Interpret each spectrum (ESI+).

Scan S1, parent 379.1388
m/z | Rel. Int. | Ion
81.0702 | 4 | 
121.0650 | 4 | 
123.1169 | 5 | C9H15+
143.0945 | 11 | 
153.0552 | 4 | C8H9O3+
167.0702 | 14 | C9H11O3+
179.0704 | 22 | C10H11O3+
181.0497 | 90 | C9H9O4+
181.0842 | 7 | 
202.1078 | 4 | 
207.0654 | 100 | C11H11O4+
216.1235 | 4 | 
241.0871 | 5 | C15H13O3+
250.1548 | 8 | 
269.0809 | 4 | C16H13O4+
273.1124 | 6 | C16H17O4+
301.1082 | 9 | C17H17O5+ loss of C2H6O3
333.1332 | 14 | C18H21O6+ loss of CH2O2
Annotation: Ion C19H23O8+, likely [M+H]+ of C19H22O8; structure open. Elutes at 2.7 min.
Possible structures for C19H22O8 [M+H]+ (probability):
- 0.09 COc1cc(C(=O)C(CO)c2cc(OC)c(O)c(OC)c2)cc(OC)c1O
- 0.07 COc1cc(C(=O)C(CO)Oc2c(OC)cccc2OC)cc(OC)c1O
- 0.84 none of these

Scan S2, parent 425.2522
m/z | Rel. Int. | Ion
71.0495 | 20 | C4H7O+
81.0702 | 25 | C6H9+
83.0858 | 19 | C6H11+
93.0701 | 23 | C7H9+
95.0856 | 18 | C7H11+
107.0858 | 32 | C8H11+
109.1013 | 20 | C8H13+
111.0442 | 26 | C6H7O2+
119.0856 | 18 | C9H11+
121.1011 | 20 | C9H13+
125.0962 | 26 | C8H13O+
153.0914 | 18 | C9H13O2+
163.1118 | 21 | C11H15O+
181.1217 | 26 | C11H17O2+
191.1068 | 23 | C12H15O2+
213.1124 | 24 | C11H17O4+
227.1281 | 41 | C12H19O4+
425.2523 | 100 | precursor
Annotation: Precursor ion composition C23H37O7+; no structure assigned. Elutes at 3.9 min.

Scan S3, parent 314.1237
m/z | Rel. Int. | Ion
70.0654 | 6 | C4H8N+
97.0285 | 18 | C5H5O2+
108.0445 | 15 | C6H6NO+
136.0619 | 33 | 
140.0707 | 8 | C7H10NO2+
152.0567 | 7 | 
152.0706 | 8 | C8H10NO2+
167.0575 | 8 | C8H9NO3+•
168.0657 | 54 | C8H10NO3+
169.0736 | 22 | C8H11NO3+•
170.0814 | 28 | C8H12NO3+
180.0655 | 7 | C9H10NO3+
182.0812 | 38 | C9H12NO3+
196.0970 | 6 | C10H14NO3+
224.0920 | 23 | C11H14NO4+ loss of C3H6O3
236.0922 | 5 | C12H14NO4+ loss of C2H6O3
296.1127 | 31 | C14H18NO6+ loss of H2O
314.1236 | 100 | precursor
Annotation: Composition C14H20NO7+; not identified further. This ion alone may not settle the call. Elutes at 0.4 min.

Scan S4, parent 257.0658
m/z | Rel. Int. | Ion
110.0715 | 6 | 
125.0598 | 15 | C7H9O2+
125.0710 | 12 | 
136.0757 | 10 | 
141.0551 | 8 | C7H9O3+
153.0549 | 57 | C8H9O3+
155.0343 | 7 | C7H7O4+
167.0703 | 19 | C9H11O3+ loss of C2H2O4
169.0497 | 62 | C8H9O4+ loss of C3H4O3
170.0575 | 100 | C8H10O4+•
177.0545 | 5 | C10H9O3+ loss of CH4O4
179.0341 | 51 | C9H7O4+ loss of C2H6O3
181.0490 | 6 | C9H9O4+ loss of C2H4O3
221.1293 | 6 | 
225.0396 | 14 | C10H9O6+ loss of CH4O
239.1386 | 10 | 
240.0869 | 7 | 
257.0676 | 8 | precursor
Annotation: Best ion formula, uncertain: C11H13O7+. Elutes at 0.4 min.

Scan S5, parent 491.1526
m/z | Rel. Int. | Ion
205.0474 | 100 | C9H10NaO4+
265.1428 | 2 | 
266.0763 | 22 | C11H15NaO6+•
267.0834 | 3 | 
491.1523 | 31 | precursor
Annotation: Ion C22H28NaO11+, likely [M+Na]+ of C22H28O11; structure open. Elutes at 2.4 min.
Possible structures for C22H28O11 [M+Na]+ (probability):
- 0.19 COc1cc(C(=O)C(CO)Oc2c(OC)cc(C(O)C(O)CO)cc2OC)cc(OC)c1O (in silico)
- 0.81 none of these

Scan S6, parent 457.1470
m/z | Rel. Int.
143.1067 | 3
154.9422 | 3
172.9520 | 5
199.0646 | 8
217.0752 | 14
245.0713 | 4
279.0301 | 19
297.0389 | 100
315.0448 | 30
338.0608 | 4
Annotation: Unknown. Elutes at 0.8 min.

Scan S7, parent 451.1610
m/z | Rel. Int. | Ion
133.0646 | 7 | C9H9O+
137.0600 | 17 | C8H9O2+
140.0469 | 8 | 
153.0549 | 63 | C8H9O3+
155.0708 | 21 | C8H11O3+
165.0549 | 29 | C9H9O3+
167.0700 | 13 | C9H11O3+
179.0702 | 7 | C10H11O3+
180.0784 | 24 | C10H12O3+•
181.0497 | 100 | C9H9O4+
193.0493 | 16 | C10H9O4+
197.0804 | 14 | C10H13O4+
207.0651 | 27 | C11H11O4+
208.0734 | 91 | C11H12O4+•
225.0761 | 71 | C11H13O5+
226.0839 | 51 | C11H14O5+•
269.1027 | 8 | C13H17O6+
433.2237 | 10 | 
Annotation: Composition C22H27O10+; not identified further. Elutes at 3.0 min.

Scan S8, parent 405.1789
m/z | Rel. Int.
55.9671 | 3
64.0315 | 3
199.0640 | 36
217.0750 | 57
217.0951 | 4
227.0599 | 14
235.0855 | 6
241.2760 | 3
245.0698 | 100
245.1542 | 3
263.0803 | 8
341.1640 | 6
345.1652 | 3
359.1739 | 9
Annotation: No confident match or formula. Elutes at 0.8 min.

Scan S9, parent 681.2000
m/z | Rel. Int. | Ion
53.0696 | 5 | 
70.0655 | 6 | 
101.9438 | 5 | 
110.1150 | 5 | 
141.8598 | 5 | 
173.0214 | 9 | C8H6NaO3+
178.8288 | 6 | 
207.0633 | 6 | C9H12NaO4+
232.9287 | 6 | 
353.0838 | 7 | C14H18NaO9+
519.1475 | 100 | C23H28NaO12+
535.1414 | 17 | C23H28NaO13+
681.1988 | 76 | precursor
Annotation: Composition C29H38NaO17+; not identified further. Elutes at 2.6 min.

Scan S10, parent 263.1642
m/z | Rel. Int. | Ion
71.0495 | 63 | C4H7O+
95.0855 | 22 | C7H11+
107.0858 | 24 | C8H11+
121.1013 | 20 | C9H13+
127.1118 | 100 | C8H15O+
131.0858 | 19 | C10H11+
133.1017 | 29 | C10H13+
147.1168 | 23 | C11H15+
151.1118 | 21 | C10H15O+
155.1068 | 53 | C9H15O2+
159.0805 | 31 | C11H11O+
173.0966 | 22 | C12H13O+ loss of C4H10O2
175.1118 | 22 | C12H15O+ loss of C4H8O2
177.0910 | 38 | C11H13O2+ loss of C5H10O
199.0640 | 21 | 
203.1050 | 35 | 
245.1541 | 50 | C16H21O2+ loss of H2O
263.1640 | 85 | precursor
Annotation: Composition C16H23O3+; not identified further. Elutes at 3.5 min.

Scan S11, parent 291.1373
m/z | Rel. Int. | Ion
62.0606 | 6 | C2H8NO+
79.0546 | 2 | 
87.0555 | 10 | C3H7N2O+
123.0442 | 48 | C7H7O2+
139.0392 | 88 | C7H7O3+
147.0441 | 16 | C9H7O2+
151.0393 | 4 | C8H7O3+
161.0605 | 4 | C10H9O2+
163.0397 | 2 | 
165.0549 | 16 | C9H9O3+
179.0706 | 3 | 
207.0655 | 7 | 
230.0852 | 2 | 
246.1165 | 2 | 
255.1174 | 4 | C12H19N2O2S+ loss of 2 H2O
273.0807 | 2 | 
273.1271 | 51 | C12H21N2O3S+ loss of H2O
291.1384 | 100 | precursor
Annotation: Formula only (level 4): C12H22N2O4S, [M+H]+. Elutes at 2.0 min.

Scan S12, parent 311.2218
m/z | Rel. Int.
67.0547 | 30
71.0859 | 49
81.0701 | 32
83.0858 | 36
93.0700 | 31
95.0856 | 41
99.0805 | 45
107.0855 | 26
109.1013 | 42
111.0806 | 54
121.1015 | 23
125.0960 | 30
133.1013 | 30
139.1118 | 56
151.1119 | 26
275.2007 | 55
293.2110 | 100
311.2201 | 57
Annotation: No confident match or formula. Elutes at 4.2 min.

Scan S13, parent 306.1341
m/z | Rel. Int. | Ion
70.0657 | 6 | C4H8N+
86.0965 | 4 | C5H12N+
116.0707 | 16 | C5H10NO2+
161.0605 | 12 | C10H9O2+
167.0708 | 8 | C9H11O3+
191.0709 | 56 | C11H11O3+
288.1110 | 5 | 
306.1338 | 100 | precursor
Annotation: Composition C16H20NO5+; not identified further. Elutes at 2.1 min.

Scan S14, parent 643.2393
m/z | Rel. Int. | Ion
81.0338 | 8 | C5H5O+
107.0493 | 6 | C7H7O+
131.0492 | 9 | C9H7O+
137.0597 | 6 | C8H9O2+
163.0754 | 7 | C10H11O2+
167.0704 | 74 | C9H11O3+
173.0596 | 14 | C11H9O2+
181.0498 | 100 | C9H9O4+
191.0703 | 94 | C11H11O3+
205.0871 | 7 | C12H13O3+
207.0649 | 7 | C11H11O4+
219.1019 | 7 | C13H15O3+
225.0754 | 11 | C11H13O5+
233.0805 | 12 | C13H13O4+
235.0970 | 9 | C13H15O4+
263.0919 | 12 | C14H15O5+
387.1461 | 9 | 
417.1538 | 23 | C22H25O8+
Annotation: Ion C33H39O13+, likely [M+H]+ of C33H38O13; structure open. Likely class: Furanoid lignans. Elutes at 3.7 min.

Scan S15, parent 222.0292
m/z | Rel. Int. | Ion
71.0735 | 3 | 
72.0810 | 13 | C4H10N+
73.0844 | 5 | 
84.0806 | 3 | 
86.0966 | 74 | C5H12N+
87.0443 | 5 | 
104.1071 | 44 | C5H14NO+ choline
105.1104 | 7 | 
136.0758 | 9 | 
155.9912 | 4 | 
156.9758 | 4 | 
162.9559 | 98 | C2H5KO4P+ loss of C3H9N
174.9865 | 3 | 
180.9041 | 4 | 
180.9864 | 3 | 
198.9984 | 39 | 
217.0080 | 23 | 
222.0297 | 100 | precursor
Annotation: C5H14NO4P, seen as [M+K]+; assigned to Phosphocholine, C[N+](C)(C)CCOP(=O)([O-])O. Elutes at 0.3 min.
Possible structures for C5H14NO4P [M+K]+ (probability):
- 0.95 Phosphocholine, C[N+](C)(C)CCOP(=O)([O-])O
- 0.05 none of these

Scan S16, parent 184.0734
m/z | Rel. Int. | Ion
60.0813 | 11 | C3H10N+ protonated trimethylamine
71.0734 | 1 | 
86.0966 | 52 | C5H12N+ loss of H3PO4
98.9841 | 2 | H4O4P+ loss of C5H11N
104.1071 | 2 | C5H14NO+ choline
125.0000 | 34 | C2H6O4P+ loss of C3H9N
126.0915 | 2 | 
156.9749 | 1 | 
166.0499 | 2 | 
174.9856 | 2 | 
184.0737 | 100 | precursor
Annotation: Putatively Phosphocholine (C5H15NO4P, [M]+): C[N+](C)(C)CCOP(=O)(O)O. Elutes at 0.3 min.

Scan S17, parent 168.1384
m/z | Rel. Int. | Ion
60.0450 | 23 | C2H6NO+
67.0546 | 5 | C5H7+
70.0656 | 21 | C4H8N+ loss of C6H10O
79.0544 | 3 | C6H7+ loss of C4H11NO
81.0702 | 12 | C6H9+ loss of C4H9NO
86.0604 | 5 | C4H8NO+ loss of C6H10
94.0653 | 4 | C6H8N+ loss of C4H10O
107.0857 | 12 | C8H11+ loss of C2H7NO
108.0808 | 6 | C7H10N+ loss of C3H8O
109.0286 | 5 | 
109.0650 | 3 | C7H9O+ loss of C3H9N
109.1014 | 13 | C8H13+ loss of C2H5NO
110.0683 | 3 | 
123.0806 | 3 | C8H11O+ loss of C2H7N
126.0917 | 3 | C7H12NO+ loss of C3H6
141.0547 | 14 | 
150.1280 | 3 | C10H16N+ loss of H2O
168.1386 | 100 | precursor
Annotation: Composition C10H18NO+; not identified further. Elutes at 1.1 min.

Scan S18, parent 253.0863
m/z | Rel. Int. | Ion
55.0548 | 6 | C4H7+
67.0546 | 6 | C5H7+
69.0703 | 9 | 
71.0858 | 6 | 
81.0702 | 12 | 
83.0856 | 6 | 
93.0699 | 6 | 
95.0856 | 13 | 
99.0804 | 6 | 
107.0855 | 7 | 
109.1016 | 8 | 
111.0805 | 6 | 
121.1010 | 7 | 
133.1011 | 10 | 
153.0698 | 6 | C12H9+
209.0601 | 73 | C14H9O2+ loss of C2H4O
235.1676 | 9 | 
253.0862 | 100 | precursor
Annotation: Composition C16H13O3+; not identified further. Elutes at 4.0 min.

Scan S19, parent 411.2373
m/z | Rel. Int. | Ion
67.0547 | 20 | C5H7+
69.0704 | 15 | C5H9+
79.0543 | 15 | C6H7+
81.0702 | 28 | C6H9+
93.0700 | 22 | C7H9+
95.0856 | 24 | C7H11+
97.0648 | 16 | C6H9O+
105.0701 | 14 | C8H9+
107.0855 | 25 | C8H11+
109.1014 | 14 | C8H13+
121.1012 | 30 | C9H13+
123.0806 | 28 | C8H11O+
125.0962 | 37 | C8H13O+
139.1118 | 15 | C9H15O+
143.0702 | 16 | C7H11O3+
189.1124 | 15 | C9H17O4+
203.1277 | 14 | C10H19O4+
411.2365 | 100 | precursor
Annotation: Composition C22H35O7+; not identified further. This ion alone may not settle the call. Elutes at 4.1 min.

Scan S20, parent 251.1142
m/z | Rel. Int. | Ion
69.0703 | 4 | 
73.0651 | 5 | C4H9O+
97.0650 | 14 | C6H9O+
137.0460 | 100 | C5H5N4O+
151.0389 | 11 | C8H7O3+
185.1101 | 2 | 
187.1076 | 2 | 
233.1038 | 2 | 
251.1133 | 36 | precursor
Annotation: Composition C11H15N4O3+; not identified further. Elutes at 0.6 min.

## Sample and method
Organism: Homo sapiens
Acquired on: Q Exactive
Preparation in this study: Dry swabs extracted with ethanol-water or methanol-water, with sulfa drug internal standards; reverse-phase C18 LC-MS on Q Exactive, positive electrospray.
This injection: material: saliva swab; extract: methanol-water (4:1); time: day 9; treatment: bacteriophage therapy with antibiotics; clinical group: Staphylococcus aureus device infection; method: C18 reverse phase, positive ESI, Q Exactive
Project: Bacteriophage
Repository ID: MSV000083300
